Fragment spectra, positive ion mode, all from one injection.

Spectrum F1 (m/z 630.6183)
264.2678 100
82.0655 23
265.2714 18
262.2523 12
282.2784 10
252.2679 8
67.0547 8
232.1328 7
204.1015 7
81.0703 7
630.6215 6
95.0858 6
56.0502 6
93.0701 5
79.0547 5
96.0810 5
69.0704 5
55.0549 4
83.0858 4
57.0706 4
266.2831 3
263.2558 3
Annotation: [M+H-H2O]+ of Cer 18:1;O2/24:1, C42H81NO3 (rule-based lipid annotation). Observed at 5.4 min.
Annotated peaks: 55.0549: C4H7+; 56.0502: C3H6N+; 67.0547: C5H7+; 69.0704: C5H9+; 79.0547: C6H7+; 81.0703: C6H9+; 82.0655: C5H8N+; 93.0701: C7H9+; 95.0858: C7H11+; 96.0810: C6H10N+; 252.2679: C17H34N+; 262.2523: C18H32N+; 264.2678: C18H34N+; 282.2784: C18H36NO+; 630.6215: precursor

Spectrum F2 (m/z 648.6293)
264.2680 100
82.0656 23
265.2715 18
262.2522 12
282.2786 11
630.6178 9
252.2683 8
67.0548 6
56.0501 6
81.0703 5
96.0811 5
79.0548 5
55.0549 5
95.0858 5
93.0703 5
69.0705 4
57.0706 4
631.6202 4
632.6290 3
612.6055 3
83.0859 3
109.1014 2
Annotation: ceramide; Cer 18:1;O2/24:1; C42H81NO3; [M+H]+. Double-bond positions are not determined. Observed at 5.4 min.
Annotated peaks: 55.0549: C4H7+; 56.0501: C3H6N+; 67.0548: C5H7+; 69.0705: C5H9+; 79.0548: C6H7+; 81.0703: C6H9+; 82.0656: C5H8N+; 93.0703: C7H9+; 95.0858: C7H11+; 96.0811: C6H10N+; 252.2683: C17H34N+; 262.2522: C18H32N+; 264.2680: C18H34N+; 282.2786: C18H36NO+; 630.6178: C42H80NO2+

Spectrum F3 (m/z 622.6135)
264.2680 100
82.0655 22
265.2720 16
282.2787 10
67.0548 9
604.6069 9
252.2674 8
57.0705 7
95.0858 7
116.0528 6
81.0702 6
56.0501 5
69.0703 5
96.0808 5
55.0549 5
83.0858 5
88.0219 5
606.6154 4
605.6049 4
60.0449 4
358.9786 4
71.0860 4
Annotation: Lipid: Cer 18:1;O2/22:0 (C40H79NO3, [M+H]+). Observed at 5.4 min.
Annotated peaks: 55.0549: C4H7+; 56.0501: C3H6N+; 57.0705: C4H9+; 60.0449: C2H6NO+; 67.0548: C5H7+; 69.0703: C5H9+; 81.0702: C6H9+; 82.0655: C5H8N+; 83.0858: C6H11+; 95.0858: C7H11+; 96.0808: C6H10N+; 264.2680: C18H34N+; 282.2787: C18H36NO+; 604.6069: C40H78NO2+

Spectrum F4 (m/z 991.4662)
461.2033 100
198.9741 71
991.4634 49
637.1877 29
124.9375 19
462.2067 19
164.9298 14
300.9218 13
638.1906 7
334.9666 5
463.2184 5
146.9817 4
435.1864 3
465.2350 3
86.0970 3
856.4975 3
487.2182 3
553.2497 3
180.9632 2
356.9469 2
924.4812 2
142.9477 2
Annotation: Not annotated. Observed at 5.5 min.

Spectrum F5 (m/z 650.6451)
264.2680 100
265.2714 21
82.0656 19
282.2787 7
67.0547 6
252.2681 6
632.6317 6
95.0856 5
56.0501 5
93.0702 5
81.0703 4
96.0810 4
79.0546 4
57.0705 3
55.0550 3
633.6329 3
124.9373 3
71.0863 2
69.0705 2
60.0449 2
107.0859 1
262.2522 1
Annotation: ceramide; Cer 18:1;O2/24:0; C42H83NO3; [M+H]+. Observed at 5.6 min.
Annotated peaks: 56.0501: C3H6N+; 67.0547: C5H7+; 81.0703: C6H9+; 82.0656: C5H8N+; 93.0702: C7H9+; 95.0856: C7H11+; 96.0810: C6H10N+; 252.2681: C17H34N+; 264.2680: C18H34N+; 282.2787: C18H36NO+

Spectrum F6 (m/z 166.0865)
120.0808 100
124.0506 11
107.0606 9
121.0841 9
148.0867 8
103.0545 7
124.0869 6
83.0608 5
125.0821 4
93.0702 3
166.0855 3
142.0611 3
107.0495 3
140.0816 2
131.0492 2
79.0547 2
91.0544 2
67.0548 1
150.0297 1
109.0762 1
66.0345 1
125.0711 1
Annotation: Ion C9H12NO2+, likely [M+H]+ of C9H11NO2; structure open. Observed at 5.6 min.
Annotated peaks: 103.0545: C8H7+; 120.0808: C8H10N+; 166.0855: precursor

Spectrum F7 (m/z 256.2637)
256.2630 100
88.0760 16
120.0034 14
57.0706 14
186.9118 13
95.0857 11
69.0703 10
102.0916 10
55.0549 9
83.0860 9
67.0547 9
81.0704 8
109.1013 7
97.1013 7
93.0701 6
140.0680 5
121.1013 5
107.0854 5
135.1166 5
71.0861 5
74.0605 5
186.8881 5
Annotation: The ion is C16H34NO+. Observed at 5.7 min.
Annotated peaks: 55.0549: C4H7+; 57.0706: C4H9+; 67.0547: C5H7+; 69.0703: C5H9+; 71.0861: C5H11+; 74.0605: C3H8NO+; 81.0704: C6H9+; 83.0860: C6H11+; 88.0760: C4H10NO+; 93.0701: C7H9+; 95.0857: C7H11+; 97.1013: C7H13+; 102.0916: C5H12NO+; 107.0854: C8H11+; 109.1013: C8H13+; 121.1013: C9H13+; 135.1166: C10H15+; 256.2630: precursor

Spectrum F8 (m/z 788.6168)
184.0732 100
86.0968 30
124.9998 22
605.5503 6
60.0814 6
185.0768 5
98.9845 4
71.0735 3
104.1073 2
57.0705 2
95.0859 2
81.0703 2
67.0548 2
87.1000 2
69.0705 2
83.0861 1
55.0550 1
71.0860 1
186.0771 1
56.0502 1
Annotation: PC 36:1, C44H86NO8P, [M+H]+; phosphatidylcholine by its class-specific fragments. Observed at 5.8 min.
Annotated peaks: 60.0814: C3H10N+; 86.0968: C5H12N+; 124.9998: C2H6O4P+; 184.0732: C5H15NO4P+; 605.5503: C39H73O4+

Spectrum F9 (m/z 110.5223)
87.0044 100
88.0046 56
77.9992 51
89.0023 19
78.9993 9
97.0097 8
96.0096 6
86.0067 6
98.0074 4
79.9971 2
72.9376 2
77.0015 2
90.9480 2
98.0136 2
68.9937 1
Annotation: No annotation. Observed at 6.0 min.

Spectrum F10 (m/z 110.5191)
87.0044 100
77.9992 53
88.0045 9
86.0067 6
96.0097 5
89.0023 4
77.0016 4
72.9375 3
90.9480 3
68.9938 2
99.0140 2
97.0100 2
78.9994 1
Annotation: No confident match or formula. Observed at 6.2 min.

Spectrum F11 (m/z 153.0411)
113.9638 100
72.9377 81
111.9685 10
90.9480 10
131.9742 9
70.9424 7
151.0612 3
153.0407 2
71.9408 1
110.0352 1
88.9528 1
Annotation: Unassigned. Observed at 6.2 min.

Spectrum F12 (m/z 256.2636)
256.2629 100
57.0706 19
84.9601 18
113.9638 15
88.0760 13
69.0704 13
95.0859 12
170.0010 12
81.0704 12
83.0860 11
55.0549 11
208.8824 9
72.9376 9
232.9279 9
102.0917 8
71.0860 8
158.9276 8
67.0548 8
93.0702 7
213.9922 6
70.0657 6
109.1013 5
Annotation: The ion is C16H34NO+. Observed at 6.3 min.
Annotated peaks: 55.0549: C4H7+; 57.0706: C4H9+; 67.0548: C5H7+; 69.0704: C5H9+; 70.0657: C4H8N+; 71.0860: C5H11+; 81.0704: C6H9+; 83.0860: C6H11+; 88.0760: C4H10NO+; 93.0702: C7H9+; 95.0859: C7H11+; 102.0917: C5H12NO+; 109.1013: C8H13+; 256.2629: precursor

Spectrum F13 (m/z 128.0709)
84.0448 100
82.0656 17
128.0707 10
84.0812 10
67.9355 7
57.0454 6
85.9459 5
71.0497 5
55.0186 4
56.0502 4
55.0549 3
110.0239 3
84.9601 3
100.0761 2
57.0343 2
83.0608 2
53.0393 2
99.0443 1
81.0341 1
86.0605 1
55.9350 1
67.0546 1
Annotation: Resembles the [M+H-H2O]+ spectrum of 5-aminopentanoate (NCCCCC(=O)O, m/z 100.0757); the precursor differs by +CO. That gives C6H10NO2+. Treat the relationship as a lead only. Observed at 6.4 min.
Annotated peaks: 55.0549: C4H7+; 56.0502: C3H6N+; 57.0343: C3H5O+; 82.0656: C5H8N+; 84.0448: C4H6NO+; 86.0605: C4H8NO+; 100.0761: C5H10NO+; 128.0707: precursor

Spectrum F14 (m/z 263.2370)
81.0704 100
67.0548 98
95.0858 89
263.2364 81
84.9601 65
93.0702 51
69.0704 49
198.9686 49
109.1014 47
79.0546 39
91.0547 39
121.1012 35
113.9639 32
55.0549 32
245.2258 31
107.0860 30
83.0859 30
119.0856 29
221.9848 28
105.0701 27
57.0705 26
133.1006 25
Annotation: The ion is C18H31O+. Observed at 6.4 min.
Annotated peaks: 55.0549: C4H7+; 57.0705: C4H9+; 67.0548: C5H7+; 69.0704: C5H9+; 79.0546: C6H7+; 81.0704: C6H9+; 83.0859: C6H11+; 91.0547: C7H7+; 93.0702: C7H9+; 95.0858: C7H11+; 105.0701: C8H9+; 107.0860: C8H11+; 109.1014: C8H13+; 119.0856: C9H11+; 121.1012: C9H13+; 133.1006: C10H13+; 245.2258: C18H29+; 263.2364: precursor

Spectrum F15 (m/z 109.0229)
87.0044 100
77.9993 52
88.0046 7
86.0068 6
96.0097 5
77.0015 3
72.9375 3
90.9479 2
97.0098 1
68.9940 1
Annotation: Unassigned. Observed at 6.4 min.

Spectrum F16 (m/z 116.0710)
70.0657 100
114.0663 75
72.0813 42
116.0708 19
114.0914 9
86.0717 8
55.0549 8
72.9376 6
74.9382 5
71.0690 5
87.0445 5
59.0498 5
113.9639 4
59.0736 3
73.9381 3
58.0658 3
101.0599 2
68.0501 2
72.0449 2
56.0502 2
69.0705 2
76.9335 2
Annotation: Ion C5H10NO2+, likely [M+H]+ of C5H9NO2; structure open. Class: Carboxylic acids and derivatives. Observed at 6.4 min.
Annotated peaks: 55.0549: C4H7+; 59.0498: C3H7O+; 70.0657: C4H8N+; 72.0813: C4H10N+; 87.0445: C4H7O2+; 116.0708: precursor
Candidates for C5H9NO2 [M+H]+, with the chance of each: Proline, O=C(O)C1CCCN1: 0.48; 2-imino-3-methylbutanoic acid, CC(C)C(=N)C(=O)O: 0.04; 2-(prop-1-enylamino)acetic acid, CC=CNCC(=O)O: 0.03; none of these: 0.45

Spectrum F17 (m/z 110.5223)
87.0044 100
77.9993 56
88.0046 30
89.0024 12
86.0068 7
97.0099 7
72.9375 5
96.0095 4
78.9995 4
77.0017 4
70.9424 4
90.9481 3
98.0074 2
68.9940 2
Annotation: Unknown. Observed at 6.5 min.

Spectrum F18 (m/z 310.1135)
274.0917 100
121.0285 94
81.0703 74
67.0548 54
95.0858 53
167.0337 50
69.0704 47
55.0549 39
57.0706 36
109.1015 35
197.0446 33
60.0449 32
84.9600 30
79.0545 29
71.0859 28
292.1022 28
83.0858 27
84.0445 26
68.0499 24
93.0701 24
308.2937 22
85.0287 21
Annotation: Ion C11H20NO9+, likely [M+H]+ of C11H19NO9; structure open. Class: Organooxygen compounds. Observed at 6.5 min.
Annotated peaks: 55.0549: C4H7+; 57.0706: C4H9+; 60.0449: C2H6NO+; 67.0548: C5H7+; 68.0499: C4H6N+; 69.0704: C5H9+; 71.0859: C5H11+; 79.0545: C6H7+; 81.0703: C6H9+; 83.0858: C6H11+; 84.0445: C4H6NO+; 85.0287: C4H5O2+; 93.0701: C7H9+; 95.0858: C7H11+; 109.1015: C8H13+; 121.0285: C7H5O2+; 167.0337: C8H7O4+; 197.0446: C9H9O5+; 274.0917: C11H16NO7+; 292.1022: C11H18NO8+
Candidates for C11H19NO9 [M+H]+, with the chance of each: N-acetylneuraminate, CC(=O)NC1C(O)CC(O)(C(=O)O)OC1C(O)C(O)CO: 0.30; Aceneuramic acid, CC(=O)NC(C(O)CC(=O)C(=O)O)C(O)C(O)C(O)CO: 0.11; CC(=O)NC(C(O)C(O)CO)C1OC(O)(C(=O)O)CC1O: 0.09; CC(=O)NC1C(C(=O)O)OC(C(O)C(O)CO)C(O)C1O: 0.04; CC(=O)NC1C(O)CC(O)(C(=O)O)OC(C(O)CO)C1O: 0.03; none of these: 0.43

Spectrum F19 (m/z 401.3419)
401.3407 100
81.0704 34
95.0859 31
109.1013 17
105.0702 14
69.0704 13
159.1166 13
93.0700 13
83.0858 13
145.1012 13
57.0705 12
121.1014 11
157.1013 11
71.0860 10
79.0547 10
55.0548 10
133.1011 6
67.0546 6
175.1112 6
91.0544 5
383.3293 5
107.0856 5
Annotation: Ion C27H45O2+, likely [M+H]+ of C27H44O2; structure open. Class: Steroids and steroid derivatives. Observed at 6.6 min.
Annotated peaks: 55.0548: C4H7+; 57.0705: C4H9+; 67.0546: C5H7+; 69.0704: C5H9+; 71.0860: C5H11+; 79.0547: C6H7+; 81.0704: C6H9+; 83.0858: C6H11+; 91.0544: C7H7+; 93.0700: C7H9+; 95.0859: C7H11+; 105.0702: C8H9+; 107.0856: C8H11+; 109.1013: C8H13+; 121.1014: C9H13+; 133.1011: C10H13+; 145.1012: C11H13+; 157.1013: C12H13+; 159.1166: C12H15+; 175.1112: C12H15O+; 401.3407: precursor
Candidates for C27H44O2 [M+H]+, with the chance of each: 7-Oxocholesterol, CC(C)CCCC(C)C1CCC2C3C(=O)C=C4CC(O)CCC4(C)C3CCC12C: 0.30; 7-Dehydrocholesterol 5,6-oxide, CC(C)CCCC(C)C1CCC2C3=CC4OC45CC(O)CCC5(C)C3CCC21C: 0.08; C=C1CC(O)C(O)CC1=CC=C1CCCC2(C)C1CCC2C(C)CCCC(C)C: 0.06; alfacalcidol, C=C1C(=CC=C2CCCC3(C)C2CCC3C(C)CCCC(C)C)CC(O)CC1O: 0.06; CC(C)CCCC(C)C1CCC2C3CC(=O)C4C(=O)CCCC4(C)C3CCC12C: 0.04; none of these: 0.46

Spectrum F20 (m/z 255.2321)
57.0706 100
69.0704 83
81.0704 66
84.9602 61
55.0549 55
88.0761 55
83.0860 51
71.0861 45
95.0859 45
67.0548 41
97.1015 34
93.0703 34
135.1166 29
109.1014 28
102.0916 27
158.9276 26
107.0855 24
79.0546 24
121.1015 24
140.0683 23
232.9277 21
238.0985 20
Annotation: The ion is C16H31O2+. Class: Fatty Acyls. Observed at 6.6 min.
Annotated peaks: 55.0549: C4H7+; 57.0706: C4H9+; 67.0548: C5H7+; 69.0704: C5H9+; 71.0861: C5H11+; 79.0546: C6H7+; 81.0704: C6H9+; 83.0860: C6H11+; 93.0703: C7H9+; 95.0859: C7H11+; 97.1015: C7H13+; 107.0855: C8H11+; 109.1014: C8H13+; 121.1015: C9H13+; 135.1166: C10H15+

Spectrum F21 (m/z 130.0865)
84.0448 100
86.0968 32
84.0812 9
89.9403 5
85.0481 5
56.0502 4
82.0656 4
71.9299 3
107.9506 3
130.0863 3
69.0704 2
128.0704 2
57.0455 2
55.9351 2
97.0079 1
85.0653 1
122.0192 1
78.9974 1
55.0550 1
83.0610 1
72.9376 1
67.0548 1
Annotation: The ion is C6H12NO2+. Observed at 6.7 min.
Annotated peaks: 56.0502: C3H6N+; 84.0448: C4H6NO+; 84.0812: C5H10N+; 86.0968: C5H12N+; 130.0863: precursor

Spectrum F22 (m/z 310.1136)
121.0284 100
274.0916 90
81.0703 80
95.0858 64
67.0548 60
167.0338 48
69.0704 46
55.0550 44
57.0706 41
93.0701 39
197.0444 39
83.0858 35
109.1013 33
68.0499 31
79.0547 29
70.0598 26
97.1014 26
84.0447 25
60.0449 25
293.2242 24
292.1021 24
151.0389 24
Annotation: Ion C11H20NO9+, likely [M+H]+ of C11H19NO9; structure open. Class: Organooxygen compounds. Observed at 7.0 min.
Annotated peaks: 55.0550: C4H7+; 57.0706: C4H9+; 60.0449: C2H6NO+; 67.0548: C5H7+; 68.0499: C4H6N+; 69.0704: C5H9+; 79.0547: C6H7+; 81.0703: C6H9+; 83.0858: C6H11+; 84.0447: C4H6NO+; 93.0701: C7H9+; 95.0858: C7H11+; 97.1014: C7H13+; 109.1013: C8H13+; 121.0284: C7H5O2+; 151.0389: C8H7O3+; 167.0338: C8H7O4+; 197.0444: C9H9O5+; 274.0916: C11H16NO7+; 292.1021: C11H18NO8+
Candidates for C11H19NO9 [M+H]+, with the chance of each: N-acetylneuraminate, CC(=O)NC1C(O)CC(O)(C(=O)O)OC1C(O)C(O)CO: 0.30; Aceneuramic acid, CC(=O)NC(C(O)CC(=O)C(=O)O)C(O)C(O)C(O)CO: 0.11; CC(=O)NC(C(O)C(O)CO)C1OC(O)(C(=O)O)CC1O: 0.09; CC(=O)NC1C(C(=O)O)OC(C(O)C(O)CO)C(O)C1O: 0.04; CC(=O)NC1C(O)CC(O)(C(=O)O)OC(C(O)CO)C1O: 0.03; none of these: 0.43

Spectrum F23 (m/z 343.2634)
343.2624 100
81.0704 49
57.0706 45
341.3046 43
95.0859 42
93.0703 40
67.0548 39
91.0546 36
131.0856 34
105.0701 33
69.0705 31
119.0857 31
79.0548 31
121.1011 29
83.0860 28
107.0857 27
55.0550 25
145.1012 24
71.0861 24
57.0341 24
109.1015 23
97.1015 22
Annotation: The ion is C23H35O2+. Class: Fatty Acyls. Observed at 7.1 min.
Annotated peaks: 55.0550: C4H7+; 57.0341: C3H5O+; 57.0706: C4H9+; 67.0548: C5H7+; 69.0705: C5H9+; 71.0861: C5H11+; 79.0548: C6H7+; 81.0704: C6H9+; 83.0860: C6H11+; 91.0546: C7H7+; 93.0703: C7H9+; 95.0859: C7H11+; 97.1015: C7H13+; 105.0701: C8H9+; 107.0857: C8H11+; 109.1015: C8H13+; 119.0857: C9H11+; 121.1011: C9H13+; 131.0856: C10H11+; 145.1012: C11H13+; 343.2624: precursor

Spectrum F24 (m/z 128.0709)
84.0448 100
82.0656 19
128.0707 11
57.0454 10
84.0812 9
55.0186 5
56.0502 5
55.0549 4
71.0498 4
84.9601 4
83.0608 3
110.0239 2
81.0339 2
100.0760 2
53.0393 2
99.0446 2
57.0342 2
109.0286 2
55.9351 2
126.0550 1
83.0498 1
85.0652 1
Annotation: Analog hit: 5-aminopentanoate | NCCCCC(=O)O | [M+H-H2O]+ | delta +27.9949 | +CO. That gives C6H10NO2+. The scaffold is a hypothesis. Observed at 7.2 min.
Annotated peaks: 55.0549: C4H7+; 56.0502: C3H6N+; 57.0342: C3H5O+; 82.0656: C5H8N+; 83.0498: C5H7O+; 84.0448: C4H6NO+; 85.0652: C5H9O+; 100.0760: C5H10NO+; 128.0707: precursor

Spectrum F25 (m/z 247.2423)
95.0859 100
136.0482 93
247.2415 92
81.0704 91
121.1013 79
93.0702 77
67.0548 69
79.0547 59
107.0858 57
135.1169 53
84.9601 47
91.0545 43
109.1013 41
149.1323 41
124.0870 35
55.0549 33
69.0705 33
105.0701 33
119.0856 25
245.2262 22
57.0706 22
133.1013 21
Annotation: The ion is C18H31+. Observed at 7.2 min.
Annotated peaks: 55.0549: C4H7+; 57.0706: C4H9+; 67.0548: C5H7+; 69.0705: C5H9+; 79.0547: C6H7+; 81.0704: C6H9+; 91.0545: C7H7+; 93.0702: C7H9+; 95.0859: C7H11+; 105.0701: C8H9+; 107.0858: C8H11+; 109.1013: C8H13+; 119.0856: C9H11+; 121.1013: C9H13+; 133.1013: C10H13+; 135.1169: C10H15+; 149.1323: C11H17+; 247.2415: precursor

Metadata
Organism: Mus musculus
Mass spectrometer: Q Exactive Plus
This injection: material: large intestine tissue; intestine segment position: C; health: acute Chagas disease (T. cruzi infected); time: 10 days of treatment; treatment: vehicle
Project: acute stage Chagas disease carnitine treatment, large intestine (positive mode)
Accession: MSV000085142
